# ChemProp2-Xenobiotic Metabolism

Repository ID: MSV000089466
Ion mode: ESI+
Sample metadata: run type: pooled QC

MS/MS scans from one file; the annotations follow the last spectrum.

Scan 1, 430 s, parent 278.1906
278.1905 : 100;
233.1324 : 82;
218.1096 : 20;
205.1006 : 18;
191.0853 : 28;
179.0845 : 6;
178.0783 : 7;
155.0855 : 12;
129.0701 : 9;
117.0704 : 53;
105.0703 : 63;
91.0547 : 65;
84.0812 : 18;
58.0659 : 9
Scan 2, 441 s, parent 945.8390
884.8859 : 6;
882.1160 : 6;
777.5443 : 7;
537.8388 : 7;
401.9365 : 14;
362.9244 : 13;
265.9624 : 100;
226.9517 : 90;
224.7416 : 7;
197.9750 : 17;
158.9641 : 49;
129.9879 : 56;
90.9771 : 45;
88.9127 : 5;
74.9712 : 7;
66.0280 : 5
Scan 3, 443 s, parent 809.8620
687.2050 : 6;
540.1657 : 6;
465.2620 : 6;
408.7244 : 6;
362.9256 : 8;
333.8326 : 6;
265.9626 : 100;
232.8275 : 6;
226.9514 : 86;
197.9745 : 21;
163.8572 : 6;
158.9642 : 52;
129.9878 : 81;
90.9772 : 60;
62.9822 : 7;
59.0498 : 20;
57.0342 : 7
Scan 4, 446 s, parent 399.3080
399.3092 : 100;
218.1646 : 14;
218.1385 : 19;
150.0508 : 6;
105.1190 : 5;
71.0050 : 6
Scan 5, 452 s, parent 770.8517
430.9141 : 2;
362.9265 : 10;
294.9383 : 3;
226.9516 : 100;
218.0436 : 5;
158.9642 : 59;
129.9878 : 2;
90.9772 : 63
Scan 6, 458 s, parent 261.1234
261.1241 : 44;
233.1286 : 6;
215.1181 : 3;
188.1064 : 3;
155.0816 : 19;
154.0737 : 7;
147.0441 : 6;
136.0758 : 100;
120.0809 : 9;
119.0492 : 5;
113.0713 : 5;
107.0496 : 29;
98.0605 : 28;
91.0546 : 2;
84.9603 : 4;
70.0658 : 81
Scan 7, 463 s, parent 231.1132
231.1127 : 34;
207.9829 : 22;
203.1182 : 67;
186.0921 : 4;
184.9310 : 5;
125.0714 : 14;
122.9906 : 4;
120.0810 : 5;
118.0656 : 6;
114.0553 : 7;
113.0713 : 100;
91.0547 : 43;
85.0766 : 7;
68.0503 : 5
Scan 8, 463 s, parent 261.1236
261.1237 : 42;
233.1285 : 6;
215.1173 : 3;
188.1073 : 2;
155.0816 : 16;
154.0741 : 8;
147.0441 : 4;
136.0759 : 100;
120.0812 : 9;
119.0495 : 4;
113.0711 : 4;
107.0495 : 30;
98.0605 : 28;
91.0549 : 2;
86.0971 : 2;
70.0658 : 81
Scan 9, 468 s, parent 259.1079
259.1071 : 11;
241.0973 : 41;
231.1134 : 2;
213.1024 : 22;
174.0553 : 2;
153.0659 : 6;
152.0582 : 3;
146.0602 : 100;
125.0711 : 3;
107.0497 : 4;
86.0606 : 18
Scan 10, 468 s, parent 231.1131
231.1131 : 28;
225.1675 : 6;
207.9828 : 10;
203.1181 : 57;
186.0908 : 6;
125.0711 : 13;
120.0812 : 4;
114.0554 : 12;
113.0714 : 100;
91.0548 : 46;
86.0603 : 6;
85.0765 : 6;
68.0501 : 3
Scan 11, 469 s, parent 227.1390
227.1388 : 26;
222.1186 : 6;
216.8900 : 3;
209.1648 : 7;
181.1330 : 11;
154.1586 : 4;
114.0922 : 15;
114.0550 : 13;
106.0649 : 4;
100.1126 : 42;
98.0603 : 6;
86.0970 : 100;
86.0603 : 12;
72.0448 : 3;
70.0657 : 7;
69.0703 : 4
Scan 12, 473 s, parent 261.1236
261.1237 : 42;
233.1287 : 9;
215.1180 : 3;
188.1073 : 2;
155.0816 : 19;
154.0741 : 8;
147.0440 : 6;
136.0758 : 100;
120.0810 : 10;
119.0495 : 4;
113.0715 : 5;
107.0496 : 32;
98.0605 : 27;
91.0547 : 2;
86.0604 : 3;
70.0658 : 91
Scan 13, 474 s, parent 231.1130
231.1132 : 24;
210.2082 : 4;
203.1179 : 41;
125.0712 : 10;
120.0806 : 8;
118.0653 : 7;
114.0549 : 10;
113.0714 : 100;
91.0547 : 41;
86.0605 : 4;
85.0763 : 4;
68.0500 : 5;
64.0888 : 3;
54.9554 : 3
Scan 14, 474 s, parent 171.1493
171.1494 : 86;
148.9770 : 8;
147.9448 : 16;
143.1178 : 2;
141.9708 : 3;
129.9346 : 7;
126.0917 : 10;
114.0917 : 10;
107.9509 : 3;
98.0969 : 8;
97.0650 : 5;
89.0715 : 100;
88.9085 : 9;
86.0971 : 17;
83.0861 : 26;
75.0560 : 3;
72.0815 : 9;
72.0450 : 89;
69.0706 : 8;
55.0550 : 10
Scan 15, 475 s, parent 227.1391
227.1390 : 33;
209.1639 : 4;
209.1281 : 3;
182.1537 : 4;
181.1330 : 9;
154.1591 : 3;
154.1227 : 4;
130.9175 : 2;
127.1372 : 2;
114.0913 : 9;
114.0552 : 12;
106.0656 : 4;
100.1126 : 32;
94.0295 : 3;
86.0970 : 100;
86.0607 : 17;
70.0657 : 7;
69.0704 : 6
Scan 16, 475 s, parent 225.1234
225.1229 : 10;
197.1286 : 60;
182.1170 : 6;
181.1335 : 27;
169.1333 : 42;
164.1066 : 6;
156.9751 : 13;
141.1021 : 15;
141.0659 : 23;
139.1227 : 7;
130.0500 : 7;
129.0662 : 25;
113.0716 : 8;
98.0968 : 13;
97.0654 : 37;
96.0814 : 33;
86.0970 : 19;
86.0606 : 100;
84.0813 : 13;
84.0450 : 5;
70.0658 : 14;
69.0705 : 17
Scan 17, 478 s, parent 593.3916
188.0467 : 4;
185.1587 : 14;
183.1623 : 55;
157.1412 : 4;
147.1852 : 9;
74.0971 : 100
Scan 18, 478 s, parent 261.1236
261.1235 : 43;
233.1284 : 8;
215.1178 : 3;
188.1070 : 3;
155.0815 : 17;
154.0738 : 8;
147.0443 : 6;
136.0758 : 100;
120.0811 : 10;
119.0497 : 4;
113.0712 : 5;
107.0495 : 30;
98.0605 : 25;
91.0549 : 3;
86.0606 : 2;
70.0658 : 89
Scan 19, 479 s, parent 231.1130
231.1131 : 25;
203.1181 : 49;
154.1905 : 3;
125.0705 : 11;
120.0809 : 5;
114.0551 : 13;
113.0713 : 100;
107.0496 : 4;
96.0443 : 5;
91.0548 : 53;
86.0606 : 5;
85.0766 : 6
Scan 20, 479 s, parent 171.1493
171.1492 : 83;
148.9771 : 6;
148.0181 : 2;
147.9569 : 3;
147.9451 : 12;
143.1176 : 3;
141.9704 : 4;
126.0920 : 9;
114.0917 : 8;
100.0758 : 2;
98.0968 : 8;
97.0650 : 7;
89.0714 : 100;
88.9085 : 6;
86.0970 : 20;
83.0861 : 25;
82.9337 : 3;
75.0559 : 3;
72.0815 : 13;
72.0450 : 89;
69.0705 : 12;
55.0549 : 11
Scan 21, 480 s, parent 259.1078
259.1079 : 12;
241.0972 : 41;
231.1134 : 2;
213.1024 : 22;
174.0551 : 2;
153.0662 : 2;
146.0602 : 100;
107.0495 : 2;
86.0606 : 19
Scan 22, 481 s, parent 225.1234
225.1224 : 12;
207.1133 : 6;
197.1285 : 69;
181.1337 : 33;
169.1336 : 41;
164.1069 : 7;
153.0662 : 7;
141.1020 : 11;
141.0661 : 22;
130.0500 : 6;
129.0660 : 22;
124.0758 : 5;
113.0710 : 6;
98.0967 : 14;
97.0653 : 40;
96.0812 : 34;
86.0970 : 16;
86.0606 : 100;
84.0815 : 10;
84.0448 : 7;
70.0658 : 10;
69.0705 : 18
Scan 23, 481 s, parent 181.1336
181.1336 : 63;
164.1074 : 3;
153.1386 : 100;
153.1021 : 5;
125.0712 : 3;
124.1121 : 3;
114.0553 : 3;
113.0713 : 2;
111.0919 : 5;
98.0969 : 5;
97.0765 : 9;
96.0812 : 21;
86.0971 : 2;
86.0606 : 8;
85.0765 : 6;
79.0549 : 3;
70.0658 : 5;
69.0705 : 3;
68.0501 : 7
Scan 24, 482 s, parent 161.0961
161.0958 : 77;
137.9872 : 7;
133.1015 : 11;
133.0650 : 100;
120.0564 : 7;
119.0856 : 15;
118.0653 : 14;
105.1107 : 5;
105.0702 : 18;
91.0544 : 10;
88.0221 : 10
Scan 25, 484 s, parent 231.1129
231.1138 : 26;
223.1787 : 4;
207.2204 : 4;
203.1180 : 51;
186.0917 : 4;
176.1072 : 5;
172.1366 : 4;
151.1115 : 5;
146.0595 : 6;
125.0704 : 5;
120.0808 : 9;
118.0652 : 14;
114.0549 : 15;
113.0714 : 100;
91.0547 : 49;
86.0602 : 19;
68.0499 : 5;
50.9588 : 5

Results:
1 (278.1906): Composition C20H24N+; not identified further. Class: Dibenzocycloheptenes.
Peaks: 58.0659: C3H8N+; 84.0812: C5H10N+ (loss of C15H14); 91.0547: C7H7+ (loss of C13H17N); 105.0703: C8H9+ (loss of C12H15N); 117.0704: C9H9+ (loss of C11H15N); 129.0701: C10H9+ (loss of C10H15N); 155.0855: C12H11+ (loss of C8H13N); 191.0853: C15H11+ (loss of C5H13N); 218.1096: C17H14+•; 233.1324: C18H17+ (loss of C2H7N); 278.1905: C20H24N+ (precursor)
2 (945.8390): No confident match or formula.
3 (809.8620): No annotation.
4 (399.3080): Not annotated.
5 (770.8517): Not annotated.
6 (261.1234): [M+H]+ of cyclo(tyrosyl-prolyl) (C14H16N2O3); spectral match. O=C1C(Cc2ccc(O)cc2)N=C(O)C2CCCN12. Compound class: Organic acids and derivatives / Carboxylic acids and derivatives.
Peaks: 70.0658: C4H8N+ pyrrolinium (proline/pyrrolidine immonium); 98.0605: C5H8NO+ (loss of C9H9NO2); 107.0496: C7H7O+ hydroxybenzyl; 113.0713: C5H9N2O+ (loss of C9H8O2); 119.0492: C8H7O+ (loss of C6H10N2O2); 136.0758: C8H10NO+ tyrosine immonium; 147.0441: C9H7O2+ (loss of C5H10N2O); 155.0816: C7H11N2O2+ (*C1N=C(O)C2CCCN2C1=O); 188.1064: C12H14NO+ (loss of C2H3NO2); 233.1286: C13H17N2O2+ (loss of CO); 261.1241: C14H17N2O3+ (precursor)
7 (231.1132): Likely formula C13H14N2O2 ([M+H]+, ion C13H15N2O2+). Confidence 0.70.
Chance of each structure for C13H14N2O2 [M+H]+: 10% 2-benzyl-4-(dimethylaminomethylidene)-1,3-oxazol-5-one, CN(C)C=C1N=C(Cc2ccccc2)OC1=O; 90% none of these
Peaks: 68.0503: C4H6N+ (loss of C9H9NO2); 85.0766: C4H9N2+ (loss of C9H6O2); 91.0547: C7H7+ (loss of C6H8N2O2); 113.0713: C5H9N2O+ (loss of C8H6O); 114.0553: C5H8NO2+ (loss of C8H7N); 118.0656: C8H8N+ (loss of C5H7NO2); 120.0810: C8H10N+ (loss of C5H5NO2); 125.0714: C6H9N2O+ (loss of C7H6O); 186.0921: C12H12NO+ (loss of CH3NO); 203.1182: C12H15N2O+ (loss of CO); 231.1127: C13H15N2O2+ (precursor)
8 (261.1236): C14H16N2O3, seen as [M+H]+. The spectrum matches cyclo(tyrosyl-prolyl), O=C1C(Cc2ccc(O)cc2)N=C(O)C2CCCN12 (MSI level 2).
Peaks: 70.0658: C4H8N+ pyrrolinium (proline/pyrrolidine immonium); 98.0605: C5H8NO+ (loss of C9H9NO2); 107.0495: C7H7O+ hydroxybenzyl; 113.0711: C5H9N2O+ (loss of C9H8O2); 119.0495: C8H7O+ (loss of C6H10N2O2); 136.0759: C8H10NO+ tyrosine immonium; 147.0441: C9H7O2+ (loss of C5H10N2O); 155.0816: C7H11N2O2+ (*C1N=C(O)C2CCCN2C1=O); 188.1073: C12H14NO+ (loss of C2H3NO2); 233.1285: C13H17N2O2+ (loss of CO); 261.1237: C14H17N2O3+ (precursor)
9 (259.1079): Composition C14H15N2O3+; not identified further.
Chance of each structure for C14H14N2O3 [M+H]+: 15% O=C1C(=Cc2ccccc2)NC(=O)C2(O)CCCN12; 5% O=C1CCCN1C(=O)Cc1c[nH]c2ccc(O)cc12 (in silico); 80% none of these
Peaks: 86.0606: C4H8NO+ (loss of C10H7NO2); 107.0497: C7H7O+ (loss of C7H8N2O2); 146.0602: C9H8NO+ (loss of C5H7NO2); 153.0659: C7H9N2O2+ (loss of C7H6O); 213.1024: C13H13N2O+ (loss of CH2O2); 241.0973: C14H13N2O2+ (loss of H2O); 259.1071: C14H15N2O3+ (precursor)
10 (231.1131): Likely formula C13H14N2O2 ([M+H]+, ion C13H15N2O2+).
Peaks: 85.0765: C4H9N2+ (loss of C9H6O2); 86.0603: C4H8NO+ (loss of C9H7NO); 91.0548: C7H7+ (loss of C6H8N2O2); 113.0714: C5H9N2O+ (loss of C8H6O); 114.0554: C5H8NO2+ (loss of C8H7N); 120.0812: C8H10N+ (loss of C5H5NO2); 125.0711: C6H9N2O+ (loss of C7H6O); 186.0908: C12H12NO+ (loss of CH3NO); 203.1181: C12H15N2O+ (loss of CO); 231.1131: C13H15N2O2+ (precursor)
11 (227.1390): Likely formula C11H18N2O3 ([M+H]+, ion C11H19N2O3+). Class: Carboxylic acids and derivatives. Confidence 0.79.
Chance of each structure for C11H18N2O3 [M+H]+: 15% cyclo(L-Leu-L-4-Hyp), CC(C)CC1NC(=O)C2CC(O)CN2C1=O; 11% CC(C)CC1NC(=O)C2C(O)CCN2C1=O; 6% CCC(C)C1NC(=O)C2CC(O)CN2C1=O; 4% CCC(C)C1NC(=O)C2C(O)CCN2C1=O; 3% CC(C)CC1N=C(O)C2CCC(O)N2C1=O; 61% none of these
Peaks: 69.0703: C5H9+ (loss of C6H10N2O3); 70.0657: C4H8N+ (loss of C7H11NO3); 86.0603: C4H8NO+ (loss of C7H11NO2); 86.0970: C5H12N+ (loss of C6H7NO3); 98.0603: C5H8NO+ (loss of C6H11NO2); 100.1126: C6H14N+ (loss of C5H5NO3); 114.0550: C5H8NO2+ (loss of C6H11NO); 114.0922: C6H12NO+ (loss of C5H7NO2); 181.1330: C10H17N2O+ (loss of CH2O2); 227.1388: C11H19N2O3+ (precursor)
12 (261.1236): Level 2: cyclo(tyrosyl-prolyl) | C14H16N2O3 | [M+H]+ | c1cc(O)ccc1CC1N=C(O)C2CCCN2C1=O. Class: Organic acids and derivatives / Carboxylic acids and derivatives.
Peaks: 70.0658: C4H8N+ pyrrolinium (proline/pyrrolidine immonium); 98.0605: C5H8NO+ (loss of C9H9NO2); 107.0496: C7H7O+ hydroxybenzyl; 113.0715: C5H9N2O+ (loss of C9H8O2); 119.0495: C8H7O+ (loss of C6H10N2O2); 136.0758: C8H10NO+ tyrosine immonium; 147.0440: C9H7O2+ (loss of C5H10N2O); 155.0816: C7H11N2O2+ (*C1N=C(O)C2CCCN2C1=O); 188.1073: C12H14NO+ (loss of C2H3NO2); 233.1287: C13H17N2O2+ (loss of CO); 261.1237: C14H17N2O3+ (precursor)
13 (231.1130): Likely formula C13H14N2O2 ([M+H]+, ion C13H15N2O2+).
Chance of each structure for C13H14N2O2 [M+H]+: 10% 2-benzyl-4-(dimethylaminomethylidene)-1,3-oxazol-5-one, CN(C)C=C1N=C(Cc2ccccc2)OC1=O; 90% none of these
Peaks: 68.0500: C4H6N+ (loss of C9H9NO2); 85.0763: C4H9N2+ (loss of C9H6O2); 86.0605: C4H8NO+ (loss of C9H7NO); 91.0547: C7H7+ (loss of C6H8N2O2); 113.0714: C5H9N2O+ (loss of C8H6O); 114.0549: C5H8NO2+ (loss of C8H7N); 118.0653: C8H8N+ (loss of C5H7NO2); 120.0806: C8H10N+ (loss of C5H5NO2); 125.0712: C6H9N2O+ (loss of C7H6O); 203.1179: C12H15N2O+ (loss of CO); 231.1132: C13H15N2O2+ (precursor)
14 (171.1493): Likely formula C9H18N2O ([M+H]+, ion C9H19N2O+).
Chance of each structure for C9H18N2O [M+H]+: 19% 3-Cyclohexyl-1,1-dimethylurea, CN(C)C(=O)NC1CCCCC1; 81% none of these
Peaks: 55.0550: C4H7+ (loss of C5H12N2O); 69.0706: C5H9+ (loss of C4H10N2O); 72.0450: C3H6NO+ (loss of C6H13N); 72.0815: C4H10N+ (loss of C5H9NO); 83.0861: C6H11+ (loss of C3H8N2O); 86.0971: C5H12N+ (loss of C4H7NO); 89.0715: C3H9N2O+ (loss of C6H10); 97.0650: C6H9O+ (loss of C3H10N2); 98.0969: C6H12N+ (loss of C3H7NO); 114.0917: C6H12NO+ (loss of C3H7N); 126.0917: C7H12NO+ (loss of C2H7N); 171.1494: C9H19N2O+ (precursor)
15 (227.1391): Likely formula C11H18N2O3 ([M+H]+, ion C11H19N2O3+).
Chance of each structure for C11H18N2O3 [M+H]+: 15% cyclo(L-Leu-L-4-Hyp), CC(C)CC1NC(=O)C2CC(O)CN2C1=O; 11% CC(C)CC1NC(=O)C2C(O)CCN2C1=O; 6% CCC(C)C1NC(=O)C2CC(O)CN2C1=O; 4% CCC(C)C1NC(=O)C2C(O)CCN2C1=O; 3% CC(C)CC1N=C(O)C2CCC(O)N2C1=O; 61% none of these
Peaks: 69.0704: C5H9+ (loss of C6H10N2O3); 70.0657: C4H8N+ (loss of C7H11NO3); 86.0607: C4H8NO+ (loss of C7H11NO2); 86.0970: C5H12N+ (loss of C6H7NO3); 100.1126: C6H14N+ (loss of C5H5NO3); 114.0552: C5H8NO2+ (loss of C6H11NO); 114.0913: C6H12NO+ (loss of C5H7NO2); 154.1227: C9H16NO+ (loss of C2H3NO2); 181.1330: C10H17N2O+ (loss of CH2O2); 227.1390: C11H19N2O3+ (precursor)
16 (225.1234): Composition C11H17N2O3+; not identified further. Confidence 1.00.
Peaks: 69.0705: C5H9+ (loss of C6H8N2O3); 70.0658: C4H8N+ (loss of C7H9NO3); 84.0450: C4H6NO+ (loss of C7H11NO2); 84.0813: C5H10N+ (loss of C6H7NO3); 86.0606: C4H8NO+ (loss of C7H9NO2); 86.0970: C5H12N+ (loss of C6H5NO3); 96.0814: C6H10N+ (loss of C5H7NO3); 97.0654: C6H9O+ (loss of C5H8N2O2); 98.0968: C6H12N+ (loss of C5H5NO3); 113.0716: C5H9N2O+ (loss of C6H8O2); 129.0662: C5H9N2O2+ (loss of C6H8O); 130.0500: C5H8NO3+ (loss of C6H9N); 139.1227: C8H15N2+ (loss of C3H2O3); 141.0659: C6H9N2O2+ (loss of C5H8O); 141.1021: C7H13N2O+ (loss of C4H4O2); 164.1066: C10H14NO+ (loss of CH3NO2); 169.1333: C9H17N2O+ (loss of C2O2); 181.1335: C10H17N2O+ (loss of CO2); 182.1170: C10H16NO2+ (loss of HNCO); 197.1286: C10H17N2O2+ (loss of CO); 225.1229: C11H17N2O3+ (precursor)
17 (593.3916): No confident match or formula.
18 (261.1236): [M+H]+, C14H16N2O3, O=C1C(Cc2ccc(O)cc2)N=C(O)C2CCCN12, cyclo(tyrosyl-prolyl) [level 2].
Peaks: 70.0658: C4H8N+ pyrrolinium (proline/pyrrolidine immonium); 98.0605: C5H8NO+ (loss of C9H9NO2); 107.0495: C7H7O+ hydroxybenzyl; 113.0712: C5H9N2O+ (loss of C9H8O2); 119.0497: C8H7O+ (loss of C6H10N2O2); 136.0758: C8H10NO+ tyrosine immonium; 147.0443: C9H7O2+ (loss of C5H10N2O); 155.0815: C7H11N2O2+ (*C1N=C(O)C2CCCN2C1=O); 188.1070: C12H14NO+ (loss of C2H3NO2); 233.1284: C13H17N2O2+ (loss of CO); 261.1235: C14H17N2O3+ (precursor)
19 (231.1130): Likely formula C13H14N2O2 ([M+H]+, ion C13H15N2O2+). Confidence 0.71.
Peaks: 85.0766: C4H9N2+ (loss of C9H6O2); 86.0606: C4H8NO+ (loss of C9H7NO); 91.0548: C7H7+ (loss of C6H8N2O2); 96.0443: C5H6NO+ (loss of C8H9NO); 113.0713: C5H9N2O+ (loss of C8H6O); 114.0551: C5H8NO2+ (loss of C8H7N); 120.0809: C8H10N+ (loss of C5H5NO2); 125.0705: C6H9N2O+ (loss of C7H6O); 203.1181: C12H15N2O+ (loss of CO); 231.1131: C13H15N2O2+ (precursor)
20 (171.1493): Likely formula C9H18N2O ([M+H]+, ion C9H19N2O+).
Chance of each structure for C9H18N2O [M+H]+: 19% 3-Cyclohexyl-1,1-dimethylurea, CN(C)C(=O)NC1CCCCC1; 81% none of these
Peaks: 55.0549: C4H7+ (loss of C5H12N2O); 69.0705: C5H9+ (loss of C4H10N2O); 72.0450: C3H6NO+ (loss of C6H13N); 72.0815: C4H10N+ (loss of C5H9NO); 83.0861: C6H11+ (loss of C3H8N2O); 86.0970: C5H12N+ (loss of C4H7NO); 89.0714: C3H9N2O+ (loss of C6H10); 97.0650: C6H9O+ (loss of C3H10N2); 98.0968: C6H12N+ (loss of C3H7NO); 114.0917: C6H12NO+ (loss of C3H7N); 126.0920: C7H12NO+ (loss of C2H7N); 171.1492: C9H19N2O+ (precursor)
21 (259.1078): Composition C14H15N2O3+; not identified further. Confidence 1.00.
Chance of each structure for C14H14N2O3 [M+H]+: 15% O=C1C(=Cc2ccccc2)NC(=O)C2(O)CCCN12; 5% O=C1CCCN1C(=O)Cc1c[nH]c2ccc(O)cc12 (in silico); 80% none of these
Peaks: 86.0606: C4H8NO+ (loss of C10H7NO2); 146.0602: C9H8NO+ (loss of C5H7NO2); 213.1024: C13H13N2O+ (loss of CH2O2); 241.0972: C14H13N2O2+ (loss of H2O); 259.1079: C14H15N2O3+ (precursor)
22 (225.1234): Composition C11H17N2O3+; not identified further. Confidence 1.00.
Peaks: 69.0705: C5H9+ (loss of C6H8N2O3); 70.0658: C4H8N+ (loss of C7H9NO3); 84.0448: C4H6NO+ (loss of C7H11NO2); 84.0815: C5H10N+ (loss of C6H7NO3); 86.0606: C4H8NO+ (loss of C7H9NO2); 86.0970: C5H12N+ (loss of C6H5NO3); 96.0812: C6H10N+ (loss of C5H7NO3); 97.0653: C6H9O+ (loss of C5H8N2O2); 98.0967: C6H12N+ (loss of C5H5NO3); 113.0710: C5H9N2O+ (loss of C6H8O2); 124.0758: C7H10NO+ (loss of C4H7NO2); 129.0660: C5H9N2O2+ (loss of C6H8O); 130.0500: C5H8NO3+ (loss of C6H9N); 141.0661: C6H9N2O2+ (loss of C5H8O); 141.1020: C7H13N2O+ (loss of C4H4O2); 153.0662: C7H9N2O2+ (loss of C4H8O); 164.1069: C10H14NO+ (loss of CH3NO2); 169.1336: C9H17N2O+ (loss of C2O2); 181.1337: C10H17N2O+ (loss of CO2); 197.1285: C10H17N2O2+ (loss of CO); 207.1133: C11H15N2O2+ (loss of H2O); 225.1224: C11H17N2O3+ (precursor)
23 (181.1336): Composition C10H17N2O+; not identified further. Class: Carboxylic acids and derivatives. Confidence 1.00.
Peaks: 68.0501: C4H6N+ (loss of C6H11NO); 70.0658: C4H8N+ (loss of C6H9NO); 85.0765: C4H9N2+ (loss of C6H8O); 86.0606: C4H8NO+ (loss of C6H9N); 96.0812: C6H10N+ (loss of C4H7NO); 97.0765: C5H9N2+ (loss of C5H8O); 98.0969: C6H12N+ (loss of C4H5NO); 111.0919: C6H11N2+ (loss of C4H6O); 153.1021: C8H13N2O+ (loss of C2H4); 153.1386: C9H17N2+ (loss of CO); 181.1336: C10H17N2O+ (precursor)
24 (161.0961): Composition C11H13O+; not identified further.
Chance of each structure for C11H14O2 [M+H-H2O]+: 12% 3-(4-ethylphenyl)propanoic Acid, CCc1ccc(CCC(=O)O)cc1; 6% Ethyl 3-phenylpropionate, CCOC(=O)CCc1ccccc1; 82% none of these
Peaks: 91.0544: C7H7+ (loss of C4H6O); 105.0702: C8H9+ (loss of C3H4O); 119.0856: C9H11+ (loss of C2H2O); 133.0650: C9H9O+ (loss of C2H4); 133.1015: C10H13+ (loss of CO); 161.0958: C11H13O+ (precursor)
25 (231.1129): Likely formula C13H14N2O2 ([M+H]+, ion C13H15N2O2+). Confidence 0.70.
Peaks: 68.0499: C4H6N+ (loss of C9H9NO2); 86.0602: C4H8NO+ (loss of C9H7NO); 91.0547: C7H7+ (loss of C6H8N2O2); 113.0714: C5H9N2O+ (loss of C8H6O); 114.0549: C5H8NO2+ (loss of C8H7N); 118.0652: C8H8N+ (loss of C5H7NO2); 120.0808: C8H10N+ (loss of C5H5NO2); 125.0704: C6H9N2O+ (loss of C7H6O); 146.0595: C9H8NO+ (loss of C4H7NO); 176.1072: C11H14NO+ (loss of C2HNO); 186.0917: C12H12NO+ (loss of CH3NO); 203.1180: C12H15N2O+ (loss of CO); 231.1138: C13H15N2O2+ (precursor)
